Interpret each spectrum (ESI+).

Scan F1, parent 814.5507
184.0717 | 100; 185.0741 | 8; 186.0765 | 5;
203.1804 | 4 <C15H23+>; 207.9958 | 35; 265.2501 | 4;
267.2668 | 6 <C18H35O+>; 339.2827 | 7; 341.3035 | 5 <C21H41O3+>;
443.2578 | 4; 605.5430 | 6; 606.5463 | 6;
627.5267 | 12; 628.5264 | 9; 629.5458 | 20;
630.5497 | 12; 631.5594 | 41; 632.5573 | 13;
633.5713 | 30; 634.5780 | 4; 673.6030 | 6;
675.6216 | 13
What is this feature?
The ion is C42H82NNaO10P+. Eluted at 646 s.

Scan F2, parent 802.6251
95.0867 | 7; 97.0966 | 6; 107.0838 | 5;
109.0989 | 8; 124.9952 | 5; 135.1163 | 6 <C10H15+>;
163.1482 | 6 <C12H19+>; 184.0715 | 56 <C5H15NO4P+>; 185.0745 | 5;
194.9934 | 6; 265.2537 | 7 <C18H33O+>; 307.2280 | 4;
308.2927 | 7 <C20H38NO+>; 339.2836 | 11; 340.3047 | 6;
366.3673 | 5; 397.3575 | 8; 477.3364 | 5 <C25H50O6P+>;
605.5389 | 20; 606.5497 | 13; 615.5195 | 4;
618.5700 | 4; 619.5613 | 7; 659.5881 | 9;
660.5868 | 5; 661.6037 | 100; 662.6093 | 57 <C42H80NO4+>;
663.6088 | 17; 799.4547 | 4
Annotation?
The ion is C45H89NO8P+. Eluted at 166 s.

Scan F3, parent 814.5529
109.1007 | 6 <C8H13+>; 184.0722 | 100; 185.0742 | 8;
207.9968 | 21 <C3H8NNaO6P+>; 264.2651 | 6 <C16H35NNa+>; 265.2481 | 4 <C16H34NaO+>;
267.2668 | 5 <C18H35O+>; 293.2828 | 4; 339.2826 | 4;
341.3063 | 8; 363.2897 | 4 <C23H39O3+>; 605.5524 | 8 <C39H73O4+>;
606.5406 | 7; 627.5275 | 5; 628.5352 | 6 <C35H76NNaO4P+>;
629.5449 | 22; 630.5441 | 11; 631.5589 | 21;
632.5690 | 10 <C37H79NO4P+>; 633.5743 | 12; 812.5397 | 4
Identity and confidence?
The ion is C42H82NNaO10P+. Eluted at 207 s.

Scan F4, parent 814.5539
110.0395 | 10; 121.1022 | 10 <C9H13+>; 135.1164 | 14 <C10H15+>;
139.1041 | 11; 155.0123 | 11; 167.9528 | 11;
184.0725 | 100; 185.0751 | 9; 186.0813 | 15;
204.0838 | 21; 207.9968 | 72; 213.0454 | 11;
239.2376 | 15 <C16H31O+>; 265.2605 | 15; 336.7677 | 9;
337.2756 | 17; 339.2930 | 15; 352.2840 | 17 <C21H38NO3+>;
354.2912 | 17; 369.3365 | 10 <C23H45O3+>; 509.4868 | 12;
513.5419 | 11 <C37H69+>; 539.0632 | 10; 605.5532 | 14;
606.5484 | 10; 627.5325 | 21 <C41H71O4+>; 629.5510 | 66 <C41H73O4+>;
630.5483 | 25; 631.0149 | 10; 631.5601 | 43;
632.5648 | 17; 633.5766 | 34; 633.7291 | 10;
704.5330 | 11; 739.4827 | 10 <C41H72O9P+ (loss of C3H9NO)>; 812.5359 | 13
What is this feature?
PS 38:3, C44H80NO10P, [M+H]+; phosphatidylserine by its class-specific fragments. Only the total of carbons and double bonds is known. Eluted at 455 s.

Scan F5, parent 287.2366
93.0696 | 7 <C7H9+>; 105.0692 | 11 <C8H9+>; 107.0860 | 10 <C8H11+>;
109.1009 | 15 <C8H13+>; 119.0848 | 20 <C9H11+>; 121.1010 | 15 <C9H13+>;
123.0792 | 8 <C8H11O+>; 123.1173 | 8 <C9H15+>; 131.0875 | 12;
133.1022 | 10; 135.0796 | 36 <C9H11O+>; 135.1163 | 10 <C10H15+>;
142.0755 | 8; 145.1012 | 10 <C11H13+>; 147.1159 | 13 <C11H15+>;
149.0976 | 11; 157.1008 | 10 <C12H13+>; 159.1161 | 10 <C12H15+>;
161.0956 | 7 <C11H13O+>; 161.1304 | 12; 173.1332 | 11 <C13H17+>;
179.1435 | 9 <C12H19O+>; 185.1309 | 11 <C14H17+>; 187.1473 | 8 <C14H19+>;
189.1292 | 9; 189.1610 | 7; 205.1597 | 8 <C14H21O+ (loss of C6H10)>;
213.1681 | 10; 215.1767 | 7; 227.1799 | 9 <C17H23+ (loss of C3H8O)>;
229.1950 | 7 <C17H25+ (loss of C3H6O)>; 231.1751 | 10 <C16H23O+ (loss of C4H8)>; 259.2034 | 8 <C18H27O+ (loss of C2H4)>;
269.2248 | 15 <C20H29+ (loss of H2O)>; 285.2208 | 26; 287.2365 | 100 <precursor>
Identity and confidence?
The ion is C20H31O+. Eluted at 170 s.

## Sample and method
Acquired on: maXis
Sample metadata: method: aqueous extract, maXis; run type: blank
Project: Human dataset
Tags: Human, Gastrointestinal tract
MassIVE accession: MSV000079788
